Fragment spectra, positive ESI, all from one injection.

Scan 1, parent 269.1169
strong (>30%): 269.1159 [precursor] 251.1059 [C17H15O2+ (loss of H2O)] 175.0753 [C11H11O2+ (loss of C6H6O)]
medium (5-30%): 121.0647 [C8H9O+]
weak (<5%): 267.0321 119.0857 107.0497 [C7H7O+]
-> The ion is C17H17O3+. RT 4.1 min.

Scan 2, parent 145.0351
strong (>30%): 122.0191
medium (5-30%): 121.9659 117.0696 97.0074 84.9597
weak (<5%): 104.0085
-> No annotation. RT 4.1 min.

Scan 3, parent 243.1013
strong (>30%): 133.0647 [C9H9O+] 123.0439 [C7H7O2+] 107.0490 [C7H7O+ hydroxybenzyl]
medium (5-30%): 243.1021 [precursor] 149.0597 [C9H9O2+ (loss of C6H6O)] 105.0698 [C8H9+]
weak (<5%): 134.0681
-> [M+H]+, C15H14O3, Oc1ccc(C2COc3cc(O)ccc3C2)cc1, Equol [level 2] Isomers are not excluded. Class: Phenylpropanoids and polyketides > Isoflavonoids. RT 4.2 min.

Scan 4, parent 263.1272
strong (>30%): 179.0337 [C9H7O4+ (loss of C6H12)]
medium (5-30%): 263.1300 [precursor] 245.0954 121.0286 [C7H5O2+]
weak (<5%): 246.8385 180.0380
-> The ion is C15H19O4+. RT 4.2 min.

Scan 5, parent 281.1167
strong (>30%): 133.0646 [C9H9O+]
medium (5-30%): 281.1165 [precursor] 263.1061 [C18H15O2+ (loss of H2O)] 245.0959 [C18H13O+ (loss of 2 H2O)] 149.0596 [C9H9O2+] 107.0490 [C7H7O+]
weak (<5%): 235.1125 134.0679 105.0698 [C8H9+]
-> The ion is C18H17O3+. Likely class: Furanoid lignans. RT 4.2 min.

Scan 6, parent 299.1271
strong (>30%): 133.0646 [C9H9O+] 107.0490 [C7H7O+]
medium (5-30%): 299.1267 [precursor] 281.1166 [C18H17O3+ (loss of H2O)] 263.1060 [C18H15O2+ (loss of 2 H2O)] 245.0957 [C18H13O+ (loss of 3 H2O)] 235.1113 [C17H15O+ (loss of CH2O2 + H2O)] 149.0598 [C9H9O2+] 145.0649 [C10H9O+]
weak (<5%): 248.0827 161.0590 [C10H9O2+] 159.0797 [C11H11O+] 134.0677 121.0645 [C8H9O+] 105.0696 [C8H9+]
-> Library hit: Enterolactone; C18H18O4; [M+H]+; O=C1OCC(Cc2cccc(O)c2)C1Cc1cccc(O)c1. No standard was run, so an isomer is possible. Class: Lignans, neolignans and related compounds > Furanoid lignans. RT 4.2 min.

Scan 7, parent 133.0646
strong (>30%): 133.0646 [precursor] 105.0697 [C8H9+ (loss of CO)]
medium (5-30%): 91.0540 [C7H7+ (loss of C2H2O)]
weak (<5%): 131.0858 122.0190 103.0542 86.0963 79.0542 [C6H7+ (loss of C3H2O)] 72.9372
-> The ion is C9H9O+. RT 4.3 min.

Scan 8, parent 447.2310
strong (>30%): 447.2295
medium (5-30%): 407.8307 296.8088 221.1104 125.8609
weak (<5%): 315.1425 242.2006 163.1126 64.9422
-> Unknown. RT 4.3 min.

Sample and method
Organism or sample type: Mus musculus
Acquired on: Q Exactive
Study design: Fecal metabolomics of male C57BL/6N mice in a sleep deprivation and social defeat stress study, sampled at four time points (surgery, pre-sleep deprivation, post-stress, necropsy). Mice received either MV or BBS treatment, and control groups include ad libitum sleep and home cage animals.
Sample metadata: strain: C57BL/6N; treatment: BBS (control); method: C18 reverse phase, positive mode, Q Exactive; material: stool; sleep: sleep deprivation; extract: methanol-water (1:1); latitude and longitude as deposited: 42.06 N, 87.67 W; time: surgery
Data set: ONR Primary - Stool
Repository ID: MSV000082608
